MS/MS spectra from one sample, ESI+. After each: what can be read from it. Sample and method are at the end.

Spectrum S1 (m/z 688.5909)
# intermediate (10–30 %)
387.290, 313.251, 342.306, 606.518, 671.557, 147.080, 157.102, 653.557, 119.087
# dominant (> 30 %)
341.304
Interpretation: Likely formula C43H74O5 ([M+NH4]+, ion C43H78NO5+). Likely class: Glycerolipids. (p = 0.99). Eluted at 7.1 min.
Peak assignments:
147.080 C10H11O+
157.102 C12H13+
313.251 C22H33O+
341.304 C21H41O3+
387.290 C25H39O3+
606.518 C38H70O5+•
671.557 C43H75O5+ (NH3 lost)

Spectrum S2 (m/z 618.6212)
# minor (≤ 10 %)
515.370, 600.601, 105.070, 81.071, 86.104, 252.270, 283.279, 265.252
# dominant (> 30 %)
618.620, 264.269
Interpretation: Fragments are those of a ceramide. Mass fits Cer 18:1;O2/23:0, C41H81NO3, as [M+H-H2O]+. Double-bond positions are not determined. Eluted at 7.3 min.
Peak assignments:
105.070 C8H9+
264.269 C18H34N+
265.252 C18H33O+
618.620 C41H80NO2+ (precursor)

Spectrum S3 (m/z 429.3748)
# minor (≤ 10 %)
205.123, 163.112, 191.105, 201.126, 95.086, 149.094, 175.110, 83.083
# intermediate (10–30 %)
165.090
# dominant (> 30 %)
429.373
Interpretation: Ion formula C29H49O2+; adduct and structure open. (p = 0.98). Eluted at 8.2 min.
Peak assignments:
95.086 C7H11+
163.112 C11H15O+
165.090 C10H13O2+
201.126 C14H17O+
205.123 C13H17O2+
429.373 C29H49O2+ (precursor)

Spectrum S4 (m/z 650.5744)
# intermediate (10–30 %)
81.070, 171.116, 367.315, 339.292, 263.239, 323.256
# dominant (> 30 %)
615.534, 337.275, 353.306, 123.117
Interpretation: Ion formula C40H76NO5+; adduct and structure open. Likely class: Glycerolipids. (p = 0.98). Eluted at 6.9 min.
Peak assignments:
81.070 C6H9+
123.117 C9H15+
171.116 C13H15+
323.256 C20H35O3+
337.275 C21H37O3+
339.292 C24H37N+•
353.306 C22H41O3+
615.534 C40H71O4+ (H2O + NH3 lost)

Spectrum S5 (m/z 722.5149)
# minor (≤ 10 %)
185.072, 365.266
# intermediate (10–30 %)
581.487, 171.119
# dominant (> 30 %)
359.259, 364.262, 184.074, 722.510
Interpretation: Ion formula C41H73NO7P+; adduct and structure open. Likely class: Glycerophospholipids. (p = 1.00). Eluted at 6.3 min.
Peak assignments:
184.074 C5H15NO4P+
359.259 C23H35O3+
722.510 C41H73NO7P+ (precursor)

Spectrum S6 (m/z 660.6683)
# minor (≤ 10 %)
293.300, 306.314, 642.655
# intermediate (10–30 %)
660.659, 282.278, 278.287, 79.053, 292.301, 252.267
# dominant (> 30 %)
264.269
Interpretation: Ion formula C44H86NO2+; adduct and structure open. Likely class: Sphingolipids. (p = 1.00). Eluted at 7.5 min.
Peak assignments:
252.267 C17H34N+
264.269 C18H34N+
282.278 C18H36NO+
292.301 C20H38N+
306.314 C21H40N+
642.655 C44H84NO+ (H2O lost)
660.659 C44H86NO2+ (precursor)

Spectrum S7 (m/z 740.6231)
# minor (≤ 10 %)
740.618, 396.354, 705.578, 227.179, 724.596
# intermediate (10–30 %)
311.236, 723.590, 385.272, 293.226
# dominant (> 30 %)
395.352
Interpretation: Level 3: DG 22:1_22:6 | C47H78O5 | [M+NH4]+. Chain lengths come from the fragments; sn-positions and double-bond positions are open. Eluted at 7.1 min.
Peak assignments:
227.179 C17H23+
293.226 C22H29+
311.236 C22H31O+
385.272 C25H37O3+
395.352 C25H47O3+
705.578 C47H77O4+ (H2O + NH3 lost)
723.590 C47H79O5+ (NH3 lost)
740.618 C47H82NO5+ (precursor)

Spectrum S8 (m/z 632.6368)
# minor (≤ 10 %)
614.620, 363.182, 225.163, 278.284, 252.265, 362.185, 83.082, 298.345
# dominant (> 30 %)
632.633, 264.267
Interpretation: Best ion formula, uncertain: C42H82NO2+. Likely class: Sphingolipids. (p = 0.82). Eluted at 7.4 min.
Peak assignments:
264.267 C18H34N+
278.284 C19H36N+
298.345 C20H44N+
614.620 C42H80NO+ (H2O lost)
632.633 C42H82NO2+ (precursor)

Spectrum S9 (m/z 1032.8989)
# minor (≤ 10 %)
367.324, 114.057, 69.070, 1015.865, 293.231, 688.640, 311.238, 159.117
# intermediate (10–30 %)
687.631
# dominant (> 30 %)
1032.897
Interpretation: Ion formula C67H118NO6+; adduct and structure open. Likely class: Glycerolipids. (p = 1.00). Eluted at 8.1 min.
Peak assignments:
69.070 C5H9+
159.117 C12H15+
293.231 C15H33O5+
311.238 C22H31O+
367.324 C26H41N+•
1015.865 C67H115O6+ (NH3 lost)
1032.897 C67H118NO6+ (precursor)

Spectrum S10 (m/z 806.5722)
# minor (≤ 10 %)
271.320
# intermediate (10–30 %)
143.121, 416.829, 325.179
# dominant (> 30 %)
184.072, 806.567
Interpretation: Level 3: PC 38:6 | C46H80NO8P | [M+H]+. Eluted at 7.9 min.
Peak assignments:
184.072 C5H15NO4P+
806.567 C46H81NO8P+ (precursor)

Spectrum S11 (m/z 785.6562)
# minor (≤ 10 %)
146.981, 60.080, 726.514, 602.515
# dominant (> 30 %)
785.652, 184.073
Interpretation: [M+H]+ of SM 40:2;O2, C45H89N2O6P. (p = 0.94). Eluted at 6.8 min.
Peak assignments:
184.073 C5H15NO4P+
785.652 C45H90N2O6P+ (precursor)

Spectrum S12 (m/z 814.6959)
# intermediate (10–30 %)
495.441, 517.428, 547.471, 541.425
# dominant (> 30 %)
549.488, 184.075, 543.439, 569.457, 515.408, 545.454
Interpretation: Precursor ion composition C51H92NO6+; no structure assigned. Eluted at 7.5 min.
Peak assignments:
184.075 C12H10NO+
495.441 C31H59O4+
515.408 C33H55O4+
517.428 C33H57O4+
541.425 C35H57O4+
543.439 C35H59O4+
545.454 C35H61O4+
547.471 C35H63O4+
549.488 C35H65O4+
569.457 C37H61O4+

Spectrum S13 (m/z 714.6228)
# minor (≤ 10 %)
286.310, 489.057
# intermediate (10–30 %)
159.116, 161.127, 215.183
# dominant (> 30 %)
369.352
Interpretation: Lipid: CE 22:6 (C49H76O2, [M+NH4]+). Eluted at 7.9 min.
Peak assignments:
159.116 C12H15+
286.310 C18H40NO+
369.352 C27H45+

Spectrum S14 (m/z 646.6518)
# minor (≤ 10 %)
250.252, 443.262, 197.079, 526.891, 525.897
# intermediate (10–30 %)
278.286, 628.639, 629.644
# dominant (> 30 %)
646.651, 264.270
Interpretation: ceramide; Cer 43:1;O2; C43H85NO3; [M+H-H2O]+. Eluted at 7.4 min.
Peak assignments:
250.252 C17H32N+
264.270 C18H34N+
628.639 C43H82NO+ (H2O lost)
646.651 C43H84NO2+ (precursor)

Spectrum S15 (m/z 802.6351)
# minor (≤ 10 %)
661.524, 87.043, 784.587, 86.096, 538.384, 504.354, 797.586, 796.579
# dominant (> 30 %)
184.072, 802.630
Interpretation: PC 37:1, C45H88NO8P, [M+H]+; phosphatidylcholine by its class-specific fragments. Sum composition; the individual chains are not resolved. Eluted at 6.6 min.
Peak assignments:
87.043 C4H7O2+
184.072 C5H15NO4P+
802.630 C45H89NO8P+ (precursor)

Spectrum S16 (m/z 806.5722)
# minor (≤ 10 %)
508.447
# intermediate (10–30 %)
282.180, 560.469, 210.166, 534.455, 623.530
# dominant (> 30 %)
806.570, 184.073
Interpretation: Level 3: PC 38:6 | C46H80NO8P | [M+H]+. Sum composition; the individual chains are not resolved. Eluted at 7.6 min.
Peak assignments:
184.073 C5H15NO4P+
508.447 C28H63NO4P+
560.469 C35H62NO4+
806.570 C46H81NO8P+ (precursor)

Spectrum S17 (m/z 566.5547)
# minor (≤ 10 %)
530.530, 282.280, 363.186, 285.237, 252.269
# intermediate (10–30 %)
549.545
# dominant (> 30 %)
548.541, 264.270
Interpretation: Fragments are those of a ceramide. Mass fits Cer 18:1;O2/18:0, C36H71NO3, as [M+H]+. Eluted at 6.8 min.
Peak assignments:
264.270 C18H34N+
282.280 C18H36NO+
530.530 C36H68NO+ (2 H2O lost)
548.541 C36H70NO2+ (H2O lost)

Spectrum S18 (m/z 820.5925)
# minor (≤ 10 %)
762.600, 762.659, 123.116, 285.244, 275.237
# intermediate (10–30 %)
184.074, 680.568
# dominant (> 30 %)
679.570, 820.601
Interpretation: The ion is best explained as C47H83NO8P+. Eluted at 6.8 min.
Peak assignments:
123.116 C9H15+
184.074 C5H15NO4P+

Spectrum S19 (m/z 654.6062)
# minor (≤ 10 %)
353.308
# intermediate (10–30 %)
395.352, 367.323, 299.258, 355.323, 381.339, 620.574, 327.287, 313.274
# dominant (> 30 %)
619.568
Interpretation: Ion formula C40H80NO5+; adduct and structure open. Likely class: Glycerolipids. (p = 0.98). Eluted at 7.3 min.
Peak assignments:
299.258 C18H35O3+
313.274 C19H37O3+
355.323 C25H41N+•
395.352 C25H47O3+
619.568 C40H75O4+ (H2O + NH3 lost)

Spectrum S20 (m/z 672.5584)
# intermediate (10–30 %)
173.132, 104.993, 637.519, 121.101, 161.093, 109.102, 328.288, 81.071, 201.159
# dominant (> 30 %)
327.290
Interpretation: Best ion formula, uncertain: C42H74NO5+. Eluted at 6.8 min.
Peak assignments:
81.071 C6H9+
109.102 C8H13+
121.101 C9H13+
173.132 C13H17+
327.290 C20H39O3+
637.519 C42H69O4+ (H2O + NH3 lost)

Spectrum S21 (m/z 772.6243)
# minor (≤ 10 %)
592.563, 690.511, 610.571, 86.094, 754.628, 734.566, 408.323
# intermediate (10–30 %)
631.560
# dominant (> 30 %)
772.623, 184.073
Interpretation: ether phosphatidylcholine; PC O-36:2; C44H86NO7P; [M+H]+. Only the total of carbons and double bonds is known. Eluted at 6.7 min.
Peak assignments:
184.073 C5H15NO4P+
408.323 C21H47NO4P+
592.563 C38H74NO3+ (C6H13O4P lost)
772.623 C44H87NO7P+ (precursor)

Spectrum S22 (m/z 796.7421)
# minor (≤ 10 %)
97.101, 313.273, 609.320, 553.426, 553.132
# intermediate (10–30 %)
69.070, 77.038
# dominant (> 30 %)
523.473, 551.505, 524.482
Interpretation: Level 3: TG 46:0 | C49H94O6 | [M+NH4]+. Eluted at 9.0 min.
Peak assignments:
69.070 C5H9+
77.038 C6H5+
97.101 C7H13+
313.273 C19H37O3+
523.473 C33H63O4+
551.505 C35H67O4+

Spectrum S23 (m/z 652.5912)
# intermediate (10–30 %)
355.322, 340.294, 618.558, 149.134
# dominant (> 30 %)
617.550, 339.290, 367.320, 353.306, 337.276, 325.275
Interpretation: Ion formula C40H78NO5+; adduct and structure open. Likely class: Glycerolipids. (p = 0.99). Eluted at 7.1 min.
Peak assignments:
325.275 C20H37O3+
337.276 C24H35N+•
339.290 C21H39O3+
353.306 C22H41O3+
355.322 C22H43O3+
367.320 C23H43O3+
617.550 C40H73O4+ (H2O + NH3 lost)
618.558 C40H74O4+•

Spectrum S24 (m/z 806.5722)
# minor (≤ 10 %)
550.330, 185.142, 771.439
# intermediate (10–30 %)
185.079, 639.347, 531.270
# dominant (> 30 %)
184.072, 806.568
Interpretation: phosphatidylcholine; PC 38:6; C46H80NO8P; [M+H]+. Eluted at 8.4 min.
Peak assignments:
184.072 C5H15NO4P+
550.330 C30H49NO6P+
806.568 C46H81NO8P+ (precursor)

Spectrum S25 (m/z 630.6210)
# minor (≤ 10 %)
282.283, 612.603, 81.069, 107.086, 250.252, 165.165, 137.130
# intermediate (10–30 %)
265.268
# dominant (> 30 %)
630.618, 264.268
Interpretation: Best ion formula, uncertain: C42H80NO2+. Likely class: Sphingolipids. (p = 0.88). Eluted at 7.2 min.
Peak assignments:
81.069 C6H9+
107.086 C8H11+
250.252 C17H32N+
264.268 C18H34N+
612.603 C42H78NO+ (H2O lost)
630.618 C42H80NO2+ (precursor)

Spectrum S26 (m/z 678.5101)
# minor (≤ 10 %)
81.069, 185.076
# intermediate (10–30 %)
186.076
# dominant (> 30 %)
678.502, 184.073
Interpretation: [M+H]+ of PC 28:0, C36H72NO8P. (p = 0.96). Eluted at 5.8 min.
Peak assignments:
81.069 C6H9+
184.073 C5H15NO4P+
678.502 C36H73NO8P+ (precursor)

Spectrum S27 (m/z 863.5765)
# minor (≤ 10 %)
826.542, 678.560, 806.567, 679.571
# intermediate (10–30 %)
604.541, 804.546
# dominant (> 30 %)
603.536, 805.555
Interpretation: Likely formula C45H83O13P ([M+H]+, ion C45H84O13P+). Likely class: Glycerophospholipids. (p = 0.91). Eluted at 5.9 min.
Peak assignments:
603.536 C39H71O4+
804.546 C43H81O11P+•
805.555 C43H82O11P+ (C2H2O2 lost)

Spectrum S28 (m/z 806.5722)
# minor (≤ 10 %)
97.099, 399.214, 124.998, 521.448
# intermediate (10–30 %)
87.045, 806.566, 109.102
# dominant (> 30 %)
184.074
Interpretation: Lipid: PC 38:6 (C46H80NO8P, [M+H]+). Only the total of carbons and double bonds is known. Eluted at 8.2 min.
Peak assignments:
109.102 C8H13+
184.074 C5H15NO4P+
806.566 C46H81NO8P+ (precursor)

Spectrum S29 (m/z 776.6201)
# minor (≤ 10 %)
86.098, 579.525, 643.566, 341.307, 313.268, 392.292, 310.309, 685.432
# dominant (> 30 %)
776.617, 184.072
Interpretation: Level 3: PC 35:0 | C43H86NO8P | [M+H]+. Only the total of carbons and double bonds is known. Eluted at 6.9 min.
Peak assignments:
184.072 C5H15NO4P+
310.309 C20H40NO+
643.566 C42H75O4+ (CH12NO4P lost)
776.617 C43H87NO8P+ (precursor)

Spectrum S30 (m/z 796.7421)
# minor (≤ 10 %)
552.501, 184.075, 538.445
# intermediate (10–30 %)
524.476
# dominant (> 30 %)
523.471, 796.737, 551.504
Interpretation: triacylglycerol; TG 46:0; C49H94O6; [M+NH4]+. Only the total of carbons and double bonds is known. Eluted at 8.5 min.
Peak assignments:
523.471 C33H63O4+
551.504 C35H67O4+
552.501 C34H66NO4+
796.737 C49H98NO6+ (precursor)

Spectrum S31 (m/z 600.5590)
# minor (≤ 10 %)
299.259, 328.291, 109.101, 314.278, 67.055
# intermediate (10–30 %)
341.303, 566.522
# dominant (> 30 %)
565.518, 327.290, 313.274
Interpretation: Head-group and chain ions give diacylglycerol: DG 16:0_17:0, C36H70O5, [M+NH4]+. Eluted at 7.0 min.
Peak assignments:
109.101 C8H13+
299.259 C18H35O3+
313.274 C19H37O3+
327.290 C20H39O3+
341.303 C21H41O3+
565.518 C36H69O4+ (H2O + NH3 lost)

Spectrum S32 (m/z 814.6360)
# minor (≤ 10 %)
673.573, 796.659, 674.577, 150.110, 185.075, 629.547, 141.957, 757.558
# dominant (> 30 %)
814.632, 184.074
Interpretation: [M+H]+ of PC 38:2, C46H88NO8P (rule-based lipid annotation). Only the total of carbons and double bonds is known. Eluted at 6.9 min.
Peak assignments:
184.074 C5H15NO4P+
673.573 C43H77O5+ (C3H12NO3P lost)
814.632 C46H89NO8P+ (precursor)

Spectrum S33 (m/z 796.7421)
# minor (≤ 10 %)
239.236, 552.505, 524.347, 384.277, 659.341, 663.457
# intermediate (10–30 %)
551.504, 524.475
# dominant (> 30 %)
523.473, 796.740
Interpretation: [M+NH4]+ of TG 46:0, C49H94O6 (rule-based lipid annotation). Only the total of carbons and double bonds is known. Eluted at 8.7 min.
Peak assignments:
239.236 C16H31O+
523.473 C33H63O4+
551.504 C35H67O4+
796.740 C49H98NO6+ (precursor)

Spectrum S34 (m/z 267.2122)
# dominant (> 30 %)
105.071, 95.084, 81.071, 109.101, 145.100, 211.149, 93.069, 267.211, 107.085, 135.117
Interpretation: Ion formula C20H27+; adduct and structure open. (p = 1.00). Eluted at 7.2 min.
Peak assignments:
81.071 C6H9+ (C14H18 lost)
93.069 C7H9+ (C13H18 lost)
95.084 C7H11+ (C13H16 lost)
105.071 C8H9+ (C12H18 lost)
107.085 C8H11+ (C12H16 lost)
109.101 C8H13+ (C12H14 lost)
135.117 C10H15+ (C10H12 lost)
145.100 C11H13+ (C9H14 lost)
211.149 C16H19+ (C4H8 lost)
267.211 C20H27+ (precursor)

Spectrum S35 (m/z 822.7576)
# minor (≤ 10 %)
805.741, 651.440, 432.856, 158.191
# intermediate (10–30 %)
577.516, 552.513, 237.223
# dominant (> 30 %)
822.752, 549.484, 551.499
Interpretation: [M+NH4]+ of TG 48:1, C51H96O6 (rule-based lipid annotation). Only the total of carbons and double bonds is known. Eluted at 8.9 min.
Peak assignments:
549.484 C35H65O4+
551.499 C35H67O4+
577.516 C37H69O4+
822.752 C51H100NO6+ (precursor)

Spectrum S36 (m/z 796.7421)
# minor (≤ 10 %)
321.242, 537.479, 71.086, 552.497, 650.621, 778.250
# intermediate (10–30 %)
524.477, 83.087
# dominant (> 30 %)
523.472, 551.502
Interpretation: triacylglycerol; TG 46:0; C49H94O6; [M+NH4]+. Only the total of carbons and double bonds is known. Eluted at 8.7 min.
Peak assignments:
321.242 C20H33O3+
523.472 C33H63O4+
551.502 C35H67O4+

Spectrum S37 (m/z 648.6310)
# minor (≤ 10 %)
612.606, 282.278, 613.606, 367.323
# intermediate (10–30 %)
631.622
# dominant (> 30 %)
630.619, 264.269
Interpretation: Fragments are those of a ceramide. Mass fits Cer 18:1;O2/24:1, C42H81NO3, as [M+H]+. Double-bond positions are not determined. Eluted at 7.2 min.
Peak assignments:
264.269 C18H34N+
282.278 C18H36NO+
612.606 C42H78NO+ (2 H2O lost)
630.619 C42H80NO2+ (H2O lost)

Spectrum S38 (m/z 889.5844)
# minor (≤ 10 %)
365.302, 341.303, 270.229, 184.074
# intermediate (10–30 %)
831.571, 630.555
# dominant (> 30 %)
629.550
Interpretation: Likely formula C47H85O13P ([M+H]+, ion C47H86O13P+). Likely class: Glycerophospholipids. (p = 0.97). Eluted at 6.0 min.
Peak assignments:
629.550 C41H73O4+
831.571 C45H84O11P+ (C2H2O2 lost)

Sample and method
Mass spectrometer: 6560 Q-TOF LC/MS
Study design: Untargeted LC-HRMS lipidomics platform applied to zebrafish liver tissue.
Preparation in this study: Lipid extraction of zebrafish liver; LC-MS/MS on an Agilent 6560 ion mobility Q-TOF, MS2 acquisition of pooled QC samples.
Run type: pooled QC
Title: Lipidomics of zebrafish liver tissues
